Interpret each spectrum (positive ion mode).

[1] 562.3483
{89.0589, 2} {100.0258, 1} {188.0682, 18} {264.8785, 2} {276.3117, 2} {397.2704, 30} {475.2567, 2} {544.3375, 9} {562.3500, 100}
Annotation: [M+Na]+ of C33H49NO5: Phe-DCA, CC(CCC(=O)NC(Cc1ccccc1)C(=O)O)C1CCC2C3CCC4CC(O)CCC4(C)C3CC(O)C12C, or an isomer much like it. Class: Steroids and steroid derivatives. (p = 0.95). It comes off at 412 s.
Fragment ions: 188.0682 = C9H11NNaO2+; 397.2704 = C24H38NaO3+; 544.3375 = C33H47NNaO4+ (H2O lost); 562.3500 = C33H49NNaO5+ (precursor)
Structure candidates for C33H49NO5 [M+Na]+, most likely first: Phe-DCA, CC(CCC(=O)NC(Cc1ccccc1)C(=O)O)C1CCC2C3CCC4CC(O)CCC4(C)C3CC(O)C12C 0.47; Phenylalanine conjugated chenodeoxycholic acid, CC(CCC(=O)NC(Cc1ccccc1)C(=O)O)C1CCC2C3C(O)CC4CC(O)CCC4(C)C3CCC12C 0.06; CC(CCC(=O)NC(Cc1ccccc1)C(=O)O)C1CCC2C3C(O)CC4CCCCC4(C)C3CC(O)C12C (in silico) 0.04; none of these 0.43

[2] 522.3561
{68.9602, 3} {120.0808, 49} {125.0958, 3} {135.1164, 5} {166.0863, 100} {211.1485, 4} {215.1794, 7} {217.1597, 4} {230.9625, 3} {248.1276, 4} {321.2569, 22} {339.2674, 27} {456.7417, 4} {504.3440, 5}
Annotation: Ion formula C33H48NO4+; adduct and structure open. Class: Steroids and steroid derivatives. (p = 1.00). It comes off at 413 s.
Fragment ions: 120.0808 = C8H10N+; 135.1164 = C10H15+; 166.0863 = C9H12NO2+; 215.1794 = C16H23+; 248.1276 = C14H18NO3+; 321.2569 = C24H33+; 339.2674 = C24H35O+

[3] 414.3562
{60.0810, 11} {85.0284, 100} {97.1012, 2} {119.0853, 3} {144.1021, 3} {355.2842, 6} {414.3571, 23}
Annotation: Fragments are those of a acylcarnitine. Mass fits CAR 17:0, C24H47NO4, as [M+H]+. It comes off at 414 s.
Fragment ions: 60.0810 = C3H10N+; 85.0284 = C4H5O2+; 355.2842 = C21H39O4+ (C3H9N lost); 414.3571 = C24H48NO4+ (precursor)

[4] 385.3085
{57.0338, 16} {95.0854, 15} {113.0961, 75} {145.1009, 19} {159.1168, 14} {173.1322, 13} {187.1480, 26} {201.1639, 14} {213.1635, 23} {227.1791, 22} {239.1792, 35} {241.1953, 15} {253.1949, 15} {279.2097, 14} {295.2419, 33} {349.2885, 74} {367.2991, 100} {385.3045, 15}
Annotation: Ion formula C26H41O2+; adduct and structure open. Class: Steroids and steroid derivatives. (p = 0.99). It comes off at 415 s.
Fragment ions: 57.0338 = C3H5O+; 95.0854 = C7H11+; 113.0961 = C7H13O+; 145.1009 = C11H13+; 159.1168 = C12H15+; 173.1322 = C13H17+; 187.1480 = C14H19+; 201.1639 = C15H21+; 213.1635 = C16H21+; 227.1791 = C17H23+; 239.1792 = C18H23+; 241.1953 = C18H25+; 253.1949 = C19H25+; 295.2419 = C22H31+ (C4H10O2 lost); 349.2885 = C26H37+ (2 H2O lost); 367.2991 = C26H39O+ (H2O lost)
Structure candidates for C26H44O4 [M+H-2H2O]+, most likely first: CCC(=O)CCC(C)C1CCC2C3C(O)CC4CC(O)CCC4(C)C3CC(O)C12C 0.29; CCC(=O)CCC(C)C1CCC2C3CC(O)C4CC(O)CCC4(C)C3CC(O)C12C 0.05; CC(=O)CCC(C)C1CCC2C3C(O)CC4(C)CC(O)CCC4(C)C3CC(O)C12C 0.04; CCC(=O)CCC(C)C1CCC2C3CC(O)C4(O)CC(O)CCC4(C)C3CCC12C (in silico) 0.03; none of these 0.59

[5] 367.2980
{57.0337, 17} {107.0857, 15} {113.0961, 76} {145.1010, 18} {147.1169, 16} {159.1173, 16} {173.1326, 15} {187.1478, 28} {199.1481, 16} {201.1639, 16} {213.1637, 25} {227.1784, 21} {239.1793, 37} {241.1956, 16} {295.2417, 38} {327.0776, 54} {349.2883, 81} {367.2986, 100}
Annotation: Ion formula C26H39O+; adduct and structure open. Class: Steroids and steroid derivatives. (p = 0.96). It comes off at 416 s.
Fragment ions: 57.0337 = C3H5O+; 107.0857 = C8H11+; 113.0961 = C7H13O+; 145.1010 = C11H13+; 147.1169 = C11H15+; 159.1173 = C12H15+; 173.1326 = C13H17+; 187.1478 = C14H19+; 199.1481 = C15H19+; 201.1639 = C15H21+; 213.1637 = C16H21+; 227.1784 = C17H23+; 239.1793 = C18H23+; 241.1956 = C18H25+; 295.2417 = C22H31+ (C4H8O lost); 349.2883 = C26H37+ (H2O lost); 367.2986 = C26H39O+ (precursor)

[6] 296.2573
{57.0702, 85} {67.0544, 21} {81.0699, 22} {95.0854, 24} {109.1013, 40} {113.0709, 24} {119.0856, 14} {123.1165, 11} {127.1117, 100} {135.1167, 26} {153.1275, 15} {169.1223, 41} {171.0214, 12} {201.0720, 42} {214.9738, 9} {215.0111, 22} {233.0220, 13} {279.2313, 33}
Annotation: Ion formula C18H34NO2+; adduct and structure open. (p = 0.99). It comes off at 417 s.
Fragment ions: 57.0702 = C4H9+; 67.0544 = C5H7+; 81.0699 = C6H9+; 95.0854 = C7H11+; 109.1013 = C8H13+; 119.0856 = C9H11+; 123.1165 = C9H15+; 127.1117 = C8H15O+; 135.1167 = C10H15+; 153.1275 = C10H17O+; 169.1223 = C10H17O2+; 279.2313 = C18H31O2+ (NH3 lost)

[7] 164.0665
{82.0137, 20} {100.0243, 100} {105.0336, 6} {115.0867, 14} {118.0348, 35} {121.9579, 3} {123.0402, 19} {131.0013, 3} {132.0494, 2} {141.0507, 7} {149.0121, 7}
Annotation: No confident match or formula. It comes off at 417 s.

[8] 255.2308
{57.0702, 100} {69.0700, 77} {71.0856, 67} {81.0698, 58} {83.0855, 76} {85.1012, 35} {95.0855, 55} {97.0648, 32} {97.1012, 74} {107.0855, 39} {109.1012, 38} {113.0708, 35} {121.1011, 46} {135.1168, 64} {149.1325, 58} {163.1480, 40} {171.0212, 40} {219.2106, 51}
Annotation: Ion formula C16H31O2+; adduct and structure open. Class: Fatty Acyls. (p = 1.00). It comes off at 418 s.
Fragment ions: 57.0702 = C4H9+; 69.0700 = C5H9+; 71.0856 = C5H11+; 81.0698 = C6H9+; 83.0855 = C6H11+; 85.1012 = C6H13+; 95.0855 = C7H11+; 97.0648 = C6H9O+; 97.1012 = C7H13+; 107.0855 = C8H11+; 109.1012 = C8H13+; 121.1011 = C9H13+; 135.1168 = C10H15+; 219.2106 = C16H27+ (2 H2O lost)

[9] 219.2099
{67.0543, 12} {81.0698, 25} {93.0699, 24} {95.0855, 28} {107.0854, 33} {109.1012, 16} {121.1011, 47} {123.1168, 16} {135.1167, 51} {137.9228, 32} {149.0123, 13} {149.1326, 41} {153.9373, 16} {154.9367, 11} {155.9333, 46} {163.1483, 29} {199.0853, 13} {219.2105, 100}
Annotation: Ion formula C16H27+; adduct and structure open. (p = 0.99). It comes off at 419 s.
Fragment ions: 67.0543 = C5H7+; 81.0698 = C6H9+; 93.0699 = C7H9+; 95.0855 = C7H11+; 107.0854 = C8H11+; 109.1012 = C8H13+; 121.1011 = C9H13+ (C7H14 lost); 123.1168 = C9H15+ (C7H12 lost); 135.1167 = C10H15+ (C6H12 lost); 149.1326 = C11H17+ (C5H10 lost); 163.1483 = C12H19+ (C4H8 lost); 219.2105 = C16H27+ (precursor)

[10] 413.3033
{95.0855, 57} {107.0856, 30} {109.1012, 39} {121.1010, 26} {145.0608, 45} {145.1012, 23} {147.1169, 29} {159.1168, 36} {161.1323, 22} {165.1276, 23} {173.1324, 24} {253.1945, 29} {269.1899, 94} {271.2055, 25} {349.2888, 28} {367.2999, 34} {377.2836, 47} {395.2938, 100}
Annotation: Ion formula C27H41O3+; adduct and structure open. Class: Steroids and steroid derivatives. (p = 1.00). It comes off at 423 s.
Fragment ions: 95.0855 = C7H11+; 107.0856 = C8H11+; 109.1012 = C8H13+; 121.1010 = C9H13+; 145.1012 = C11H13+; 147.1169 = C11H15+; 159.1168 = C12H15+; 161.1323 = C12H17+; 165.1276 = C11H17O+; 173.1324 = C13H17+; 253.1945 = C19H25+; 269.1899 = C19H25O+; 271.2055 = C19H27O+; 349.2888 = C26H37+ (CH2O2 + H2O lost); 367.2999 = C26H39O+ (CH2O2 lost); 377.2836 = C27H37O+ (2 H2O lost); 395.2938 = C27H39O2+ (H2O lost)

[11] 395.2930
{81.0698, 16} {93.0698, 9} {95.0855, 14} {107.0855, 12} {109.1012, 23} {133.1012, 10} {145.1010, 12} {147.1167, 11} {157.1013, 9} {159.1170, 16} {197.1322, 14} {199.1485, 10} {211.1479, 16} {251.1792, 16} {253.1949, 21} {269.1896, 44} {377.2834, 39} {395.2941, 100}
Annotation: Ion formula C27H39O2+; adduct and structure open. Class: Steroids and steroid derivatives. (p = 1.00) Co-elutes with scan 10, which gives this ion as a fragment: possibly formed in the source. It comes off at 424 s.
Fragment ions: 81.0698 = C6H9+; 93.0698 = C7H9+; 95.0855 = C7H11+; 107.0855 = C8H11+; 109.1012 = C8H13+; 133.1012 = C10H13+; 145.1010 = C11H13+; 147.1167 = C11H15+; 157.1013 = C12H13+; 159.1170 = C12H15+; 197.1322 = C15H17+; 199.1485 = C15H19+; 211.1479 = C16H19+; 251.1792 = C19H23+; 253.1949 = C19H25+; 269.1896 = C19H25O+; 377.2834 = C27H37O+ (H2O lost); 395.2941 = C27H39O2+ (precursor)

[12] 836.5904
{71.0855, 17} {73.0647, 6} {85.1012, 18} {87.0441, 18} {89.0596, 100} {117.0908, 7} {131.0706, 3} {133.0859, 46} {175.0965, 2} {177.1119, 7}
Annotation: Likely formula C40H82O16 ([M+NH4]+, ion C40H86NO16+). Class: Organooxygen compounds. (p = 0.91). It comes off at 428 s.
Fragment ions: 71.0855 = C5H11+; 73.0647 = C4H9O+; 85.1012 = C6H13+; 87.0441 = C4H7O2+; 89.0596 = C4H9O2+; 117.0908 = C6H13O2+; 133.0859 = C6H13O3+; 177.1119 = C8H17O4+
Structure candidates for C40H82O16 [M+NH4]+, most likely first: CCCCCCCCCCOCCOCCOCCOCCOCCOCCOCCOCCOCCOCCOCCOCCOCCOCCOCCO 0.48; none of these 0.52

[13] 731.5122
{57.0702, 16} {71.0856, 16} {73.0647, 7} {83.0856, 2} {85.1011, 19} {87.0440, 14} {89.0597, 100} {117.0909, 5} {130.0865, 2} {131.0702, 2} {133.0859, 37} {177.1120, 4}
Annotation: Ion formula C36H75O14+; adduct and structure open. Class: Organooxygen compounds. (p = 0.95). It comes off at 430 s.
Fragment ions: 57.0702 = C4H9+; 71.0856 = C5H11+; 73.0647 = C4H9O+; 85.1011 = C6H13+; 87.0440 = C4H7O2+; 89.0597 = C4H9O2+; 117.0909 = C6H13O2+; 133.0859 = C6H13O3+; 177.1120 = C8H17O4+

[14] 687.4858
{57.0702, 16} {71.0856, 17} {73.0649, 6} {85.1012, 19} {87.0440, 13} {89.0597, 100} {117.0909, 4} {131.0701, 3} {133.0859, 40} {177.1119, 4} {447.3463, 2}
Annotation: Ion formula C34H71O13+; adduct and structure open. Class: Organooxygen compounds. (p = 0.96). It comes off at 430 s.
Fragment ions: 57.0702 = C4H9+; 71.0856 = C5H11+; 73.0649 = C4H9O+; 85.1012 = C6H13+; 87.0440 = C4H7O2+; 89.0597 = C4H9O2+; 133.0859 = C6H13O3+; 177.1119 = C8H17O4+

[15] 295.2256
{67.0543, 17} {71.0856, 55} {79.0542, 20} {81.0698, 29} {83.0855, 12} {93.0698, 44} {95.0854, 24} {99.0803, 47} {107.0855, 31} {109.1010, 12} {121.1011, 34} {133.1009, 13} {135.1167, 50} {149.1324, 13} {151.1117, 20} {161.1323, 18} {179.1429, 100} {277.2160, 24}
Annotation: Lipid FA 18:3;O (C18H30O3, [M+H]+), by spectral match. (fatty acid). It comes off at 434 s.
Fragment ions: 67.0543 = C5H7+; 71.0856 = C5H11+; 79.0542 = C6H7+; 81.0698 = C6H9+; 83.0855 = C6H11+; 93.0698 = C7H9+; 95.0854 = C7H11+; 99.0803 = C6H11O+; 107.0855 = C8H11+; 109.1010 = C8H13+; 121.1011 = C9H13+; 133.1009 = C10H13+; 135.1167 = C10H15+; 149.1324 = C11H17+; 151.1117 = C10H15O+; 161.1323 = C12H17+; 179.1429 = C12H19O+; 277.2160 = C18H29O2+ (H2O lost)

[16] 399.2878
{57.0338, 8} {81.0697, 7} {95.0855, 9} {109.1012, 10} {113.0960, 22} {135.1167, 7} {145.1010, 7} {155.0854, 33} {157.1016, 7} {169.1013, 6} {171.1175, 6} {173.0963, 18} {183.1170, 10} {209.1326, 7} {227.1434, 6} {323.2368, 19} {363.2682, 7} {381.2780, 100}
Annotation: Ion formula C26H39O3+; adduct and structure open. (p = 0.99). It comes off at 434 s.
Fragment ions: 57.0338 = C3H5O+; 81.0697 = C6H9+; 95.0855 = C7H11+; 109.1012 = C8H13+; 113.0960 = C7H13O+; 135.1167 = C10H15+; 145.1010 = C11H13+; 155.0854 = C12H11+; 157.1016 = C12H13+; 169.1013 = C13H13+; 171.1175 = C13H15+; 173.0963 = C12H13O+; 183.1170 = C14H15+; 209.1326 = C16H17+; 227.1434 = C16H19O+; 323.2368 = C23H31O+ (C3H8O2 lost); 363.2682 = C26H35O+ (2 H2O lost); 381.2780 = C26H37O2+ (H2O lost)

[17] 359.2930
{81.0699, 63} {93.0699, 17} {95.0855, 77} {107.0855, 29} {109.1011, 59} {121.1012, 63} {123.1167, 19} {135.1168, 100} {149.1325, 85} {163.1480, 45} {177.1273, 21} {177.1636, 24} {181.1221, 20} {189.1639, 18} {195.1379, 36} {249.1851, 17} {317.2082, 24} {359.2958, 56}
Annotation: Level 2: Lithocholic acid | C24H40O3 | [M+H-H2O]+ | C1CC2CC(O)CCC2(C)C2CCC3(C)C(C(C)CCC(=O)O)CCC3C12. (Lipids and lipid-like molecules > Steroids and steroid derivatives). It comes off at 439 s.
Fragment ions: 81.0699 = C6H9+; 93.0699 = C7H9+; 95.0855 = C7H11+; 107.0855 = C8H11+; 109.1011 = C8H13+; 121.1012 = C9H13+; 123.1167 = C9H15+; 135.1168 = C10H15+; 149.1325 = C11H17+; 163.1480 = C12H19+; 177.1273 = C12H17O+; 177.1636 = C13H21+; 181.1221 = C11H17O2+; 189.1639 = C14H21+; 195.1379 = C12H19O2+; 249.1851 = C16H25O2+; 359.2958 = C24H39O2+ (precursor)

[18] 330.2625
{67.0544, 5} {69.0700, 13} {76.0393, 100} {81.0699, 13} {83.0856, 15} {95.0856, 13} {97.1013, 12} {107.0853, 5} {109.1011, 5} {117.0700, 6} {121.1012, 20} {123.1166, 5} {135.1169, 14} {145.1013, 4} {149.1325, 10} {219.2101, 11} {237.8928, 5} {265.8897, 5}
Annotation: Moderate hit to 3-hydroxyhexadecanoyl glycine, CCCCCCCCCCCCCC(O)CC(=O)NCC(=O)O; C18H35NO4 as [M+H]+. The formula is firmer than the structure. Chain, branch and double-bond positions are not determined. Class: Organic acids and derivatives > Carboxylic acids and derivatives. It comes off at 439 s.
Fragment ions: 67.0544 = C5H7+; 69.0700 = C5H9+; 76.0393 = C2H6NO2+; 81.0699 = C6H9+; 83.0856 = C6H11+; 95.0856 = C7H11+; 97.1013 = C7H13+; 107.0853 = C8H11+; 109.1011 = C8H13+; 121.1012 = C9H13+; 123.1166 = C9H15+; 135.1169 = C10H15+; 149.1325 = C11H17+; 219.2101 = C16H27+

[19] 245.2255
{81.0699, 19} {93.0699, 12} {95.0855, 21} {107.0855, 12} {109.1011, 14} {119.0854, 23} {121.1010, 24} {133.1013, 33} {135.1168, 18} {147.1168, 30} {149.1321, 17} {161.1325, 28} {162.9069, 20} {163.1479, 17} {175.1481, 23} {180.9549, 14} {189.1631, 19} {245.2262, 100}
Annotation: Ion formula C18H29+; adduct and structure open. (p = 1.00). It comes off at 439 s.
Fragment ions: 81.0699 = C6H9+; 93.0699 = C7H9+; 95.0855 = C7H11+; 107.0855 = C8H11+; 109.1011 = C8H13+; 119.0854 = C9H11+; 121.1010 = C9H13+; 133.1013 = C10H13+; 135.1168 = C10H15+; 147.1168 = C11H15+ (C7H14 lost); 149.1321 = C11H17+ (C7H12 lost); 161.1325 = C12H17+ (C6H12 lost); 163.1479 = C12H19+ (C6H10 lost); 175.1481 = C13H19+ (C5H10 lost); 189.1631 = C14H21+ (C4H8 lost); 245.2262 = C18H29+ (precursor)

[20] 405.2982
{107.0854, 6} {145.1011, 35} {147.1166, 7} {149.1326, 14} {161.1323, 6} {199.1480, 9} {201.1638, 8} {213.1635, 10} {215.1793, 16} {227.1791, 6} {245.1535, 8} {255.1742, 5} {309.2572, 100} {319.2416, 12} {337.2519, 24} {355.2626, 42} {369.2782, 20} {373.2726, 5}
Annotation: C25H40O4, seen as [M+H]+. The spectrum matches methyl (3alpha)-3-hydroxy-12-oxocholan-24-oate, COC(=O)CCC(C)C1CCC2C3CCC4CC(O)CCC4(C)C3CC(=O)C12C (MSI level 2). Belongs to Lipids and lipid-like molecules / Steroids and steroid derivatives. It comes off at 445 s.
Fragment ions: 107.0854 = C8H11+; 145.1011 = C11H13+; 147.1166 = C11H15+; 149.1326 = C11H17+; 161.1323 = C12H17+; 199.1480 = C15H19+; 201.1638 = C15H21+; 213.1635 = C16H21+; 215.1793 = C16H23+; 227.1791 = C17H23+; 245.1535 = C16H21O2+; 309.2572 = C23H33+ (C2H8O4 lost); 319.2416 = C24H31+ (CH10O4 lost); 337.2519 = C24H33O+ (CH8O3 lost); 355.2626 = C24H35O2+ (CH6O2 lost); 369.2782 = C25H37O2+ (2 H2O lost); 373.2726 = C24H37O3+ (CH4O lost)

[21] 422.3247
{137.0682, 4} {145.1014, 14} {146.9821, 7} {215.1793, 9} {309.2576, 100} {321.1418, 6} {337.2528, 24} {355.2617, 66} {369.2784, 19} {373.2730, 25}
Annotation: Ion formula C25H44NO4+; adduct and structure open. Class: Steroids and steroid derivatives. (p = 1.00). It comes off at 445 s.
Fragment ions: 145.1014 = C11H13+; 215.1793 = C16H23+; 309.2576 = C23H33+; 337.2528 = C24H33O+ (CH11NO3 lost); 355.2617 = C24H35O2+ (CH9NO2 lost); 369.2784 = C25H37O2+ (2 H2O + NH3 lost); 373.2730 = C24H37O3+ (CH7NO lost)

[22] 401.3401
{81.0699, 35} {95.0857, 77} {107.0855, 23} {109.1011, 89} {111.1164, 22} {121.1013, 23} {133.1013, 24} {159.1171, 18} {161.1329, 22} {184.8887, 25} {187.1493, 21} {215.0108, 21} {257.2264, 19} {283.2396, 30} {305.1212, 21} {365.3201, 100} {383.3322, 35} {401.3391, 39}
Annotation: Ion formula C27H45O2+; adduct and structure open. Class: Steroids and steroid derivatives. (p = 0.99). It comes off at 448 s.
Fragment ions: 81.0699 = C6H9+; 95.0857 = C7H11+; 107.0855 = C8H11+; 109.1011 = C8H13+; 111.1164 = C8H15+; 121.1013 = C9H13+; 133.1013 = C10H13+; 159.1171 = C12H15+; 161.1329 = C12H17+; 257.2264 = C19H29+; 365.3201 = C27H41+ (2 H2O lost); 401.3391 = C27H45O2+ (precursor)

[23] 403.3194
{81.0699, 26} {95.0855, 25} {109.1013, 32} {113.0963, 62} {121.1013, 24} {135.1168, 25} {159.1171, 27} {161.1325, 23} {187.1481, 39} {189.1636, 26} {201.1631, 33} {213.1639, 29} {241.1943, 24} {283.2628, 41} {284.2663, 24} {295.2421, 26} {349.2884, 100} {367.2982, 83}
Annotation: Ion formula C26H43O3+; adduct and structure open. Class: Steroids and steroid derivatives. (p = 1.00). It comes off at 450 s.
Fragment ions: 81.0699 = C6H9+; 95.0855 = C7H11+; 109.1013 = C8H13+; 113.0963 = C7H13O+; 121.1013 = C9H13+; 135.1168 = C10H15+; 159.1171 = C12H15+; 161.1325 = C12H17+; 187.1481 = C14H19+; 189.1636 = C14H21+; 201.1631 = C15H21+; 213.1639 = C16H21+; 241.1943 = C18H25+; 283.2628 = C18H35O2+; 349.2884 = C26H37+ (3 H2O lost); 367.2982 = C26H39O+ (2 H2O lost)
Structure candidates for C26H44O4 [M+H-H2O]+, most likely first: CCC(=O)CCC(C)C1CCC2C3C(O)CC4CC(O)CCC4(C)C3CC(O)C12C 0.11; none of these 0.89

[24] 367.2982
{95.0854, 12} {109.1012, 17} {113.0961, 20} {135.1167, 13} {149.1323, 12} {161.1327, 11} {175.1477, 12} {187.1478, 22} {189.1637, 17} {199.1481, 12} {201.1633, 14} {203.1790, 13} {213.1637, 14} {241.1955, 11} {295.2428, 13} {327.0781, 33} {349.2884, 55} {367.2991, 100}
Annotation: Ion formula C26H39O+; adduct and structure open. Class: Steroids and steroid derivatives. (p = 0.96) Co-elutes with scan 23, which gives this ion as a fragment: possibly formed in the source. It comes off at 451 s.
Fragment ions: 95.0854 = C7H11+; 109.1012 = C8H13+; 113.0961 = C7H13O+; 135.1167 = C10H15+; 149.1323 = C11H17+; 161.1327 = C12H17+; 175.1477 = C13H19+; 187.1478 = C14H19+; 189.1637 = C14H21+; 199.1481 = C15H19+; 201.1633 = C15H21+; 203.1790 = C15H23+; 213.1637 = C16H21+; 241.1955 = C18H25+; 295.2428 = C22H31+ (C4H8O lost); 349.2884 = C26H37+ (H2O lost); 367.2991 = C26H39O+ (precursor)

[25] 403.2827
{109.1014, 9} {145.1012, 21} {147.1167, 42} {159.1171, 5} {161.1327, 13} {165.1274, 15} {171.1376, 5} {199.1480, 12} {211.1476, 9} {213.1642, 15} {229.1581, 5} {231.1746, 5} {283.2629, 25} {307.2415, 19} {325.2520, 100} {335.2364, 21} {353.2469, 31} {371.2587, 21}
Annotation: Ion formula C25H39O4+; adduct and structure open. Class: Steroids and steroid derivatives. (p = 0.99). It comes off at 452 s.
Fragment ions: 109.1014 = C8H13+; 145.1012 = C11H13+; 147.1167 = C11H15+; 159.1171 = C12H15+; 161.1327 = C12H17+; 165.1274 = C11H17O+; 171.1376 = C10H19O2+; 199.1480 = C15H19+; 211.1476 = C16H19+; 213.1642 = C16H21+; 229.1581 = C16H21O+; 231.1746 = C16H23O+; 283.2629 = C18H35O2+; 307.2415 = C23H31+ (C2H8O4 lost); 325.2520 = C23H33O+ (C2H6O3 lost); 335.2364 = C24H31O+ (CH8O3 lost); 353.2469 = C24H33O2+ (CH6O2 lost); 371.2587 = C24H35O3+ (CH4O lost)

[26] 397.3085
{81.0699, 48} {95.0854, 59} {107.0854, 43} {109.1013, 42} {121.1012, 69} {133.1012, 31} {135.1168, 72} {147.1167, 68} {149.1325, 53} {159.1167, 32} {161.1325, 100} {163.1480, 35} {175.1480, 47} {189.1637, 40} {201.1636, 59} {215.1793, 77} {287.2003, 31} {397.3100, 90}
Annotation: Ion formula C27H41O2+; adduct and structure open. Class: Steroids and steroid derivatives. (p = 1.00). It comes off at 453 s.
Fragment ions: 81.0699 = C6H9+; 95.0854 = C7H11+; 107.0854 = C8H11+; 109.1013 = C8H13+; 121.1012 = C9H13+; 133.1012 = C10H13+; 135.1168 = C10H15+; 147.1167 = C11H15+; 149.1325 = C11H17+; 159.1167 = C12H15+; 161.1325 = C12H17+; 163.1480 = C12H19+; 175.1480 = C13H19+; 189.1637 = C14H21+; 201.1636 = C15H21+; 215.1793 = C16H23+; 287.2003 = C19H27O2+; 397.3100 = C27H41O2+ (precursor)

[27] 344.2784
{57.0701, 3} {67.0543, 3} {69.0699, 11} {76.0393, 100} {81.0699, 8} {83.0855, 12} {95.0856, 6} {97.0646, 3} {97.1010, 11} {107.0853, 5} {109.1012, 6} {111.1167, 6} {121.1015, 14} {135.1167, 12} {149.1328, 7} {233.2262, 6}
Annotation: Ion formula C19H38NO4+; adduct and structure open. Class: Carboxylic acids and derivatives. (p = 1.00). It comes off at 457 s.
Fragment ions: 69.0699 = C5H9+; 76.0393 = C2H6NO2+; 81.0699 = C6H9+; 83.0855 = C6H11+; 95.0856 = C7H11+; 97.1010 = C7H13+; 107.0853 = C8H11+; 109.1012 = C8H13+; 111.1167 = C8H15+; 121.1015 = C9H13+; 135.1167 = C10H15+; 149.1328 = C11H17+; 233.2262 = C17H29+

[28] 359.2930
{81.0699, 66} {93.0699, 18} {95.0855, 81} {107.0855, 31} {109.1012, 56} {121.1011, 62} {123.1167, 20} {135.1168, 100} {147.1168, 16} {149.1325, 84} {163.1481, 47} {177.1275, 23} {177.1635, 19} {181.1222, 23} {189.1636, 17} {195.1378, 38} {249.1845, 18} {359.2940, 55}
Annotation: Lithocholic acid, C24H40O3, [M+H-H2O]+, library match (level 2). SMILES CC(CCC(=O)O)C1CCC2C3CCC4CC(O)CCC4(C)C3CCC12C. (Lipids and lipid-like molecules > Steroids and steroid derivatives). It comes off at 459 s.
Fragment ions: 81.0699 = C6H9+; 93.0699 = C7H9+; 95.0855 = C7H11+; 107.0855 = C8H11+; 109.1012 = C8H13+; 121.1011 = C9H13+; 123.1167 = C9H15+; 135.1168 = C10H15+; 147.1168 = C11H15+; 149.1325 = C11H17+; 163.1481 = C12H19+; 177.1275 = C12H17O+; 177.1635 = C13H21+; 181.1222 = C11H17O2+; 189.1636 = C14H21+; 195.1378 = C12H19O2+; 249.1845 = C16H25O2+; 359.2940 = C24H39O2+ (precursor)

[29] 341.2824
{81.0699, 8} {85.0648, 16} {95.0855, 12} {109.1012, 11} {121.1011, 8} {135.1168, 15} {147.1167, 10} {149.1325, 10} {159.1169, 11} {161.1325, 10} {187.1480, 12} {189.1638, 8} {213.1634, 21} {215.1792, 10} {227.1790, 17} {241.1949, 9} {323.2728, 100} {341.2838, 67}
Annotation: Ion formula C24H37O+; adduct and structure open. Class: Steroids and steroid derivatives. (p = 1.00). It comes off at 459 s.
Fragment ions: 81.0699 = C6H9+; 85.0648 = C5H9O+; 95.0855 = C7H11+; 109.1012 = C8H13+; 121.1011 = C9H13+; 135.1168 = C10H15+; 147.1167 = C11H15+; 149.1325 = C11H17+; 159.1169 = C12H15+; 161.1325 = C12H17+; 187.1480 = C14H19+; 189.1638 = C14H21+; 213.1634 = C16H21+; 215.1792 = C16H23+; 227.1790 = C17H23+; 241.1949 = C18H25+; 323.2728 = C24H35+ (H2O lost); 341.2838 = C24H37O+ (precursor)
Structure candidates, most likely first: CC(CCC=O)C1CCC2C3CCC4CC(O)CCC4(C)C3=CCC12C as [M+H-H2O]+ 0.04; CC(=O)CCCC1CCC2C3CC=C4CC(O)CCC4(C)C3CCC12C as [M+H-H2O]+ 0.03; Lithocholic acid, CC(CCC(=O)O)C1CCC2C3CCC4CC(O)CCC4(C)C3CCC12C as [M+H-2H2O]+ 0.03; none of these 0.90

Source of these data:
Sample origin: Felis margarita
Mass spectrometer: Q Exactive
Sample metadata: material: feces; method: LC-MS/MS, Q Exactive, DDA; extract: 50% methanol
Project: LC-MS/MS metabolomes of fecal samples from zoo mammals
Tags: Feces
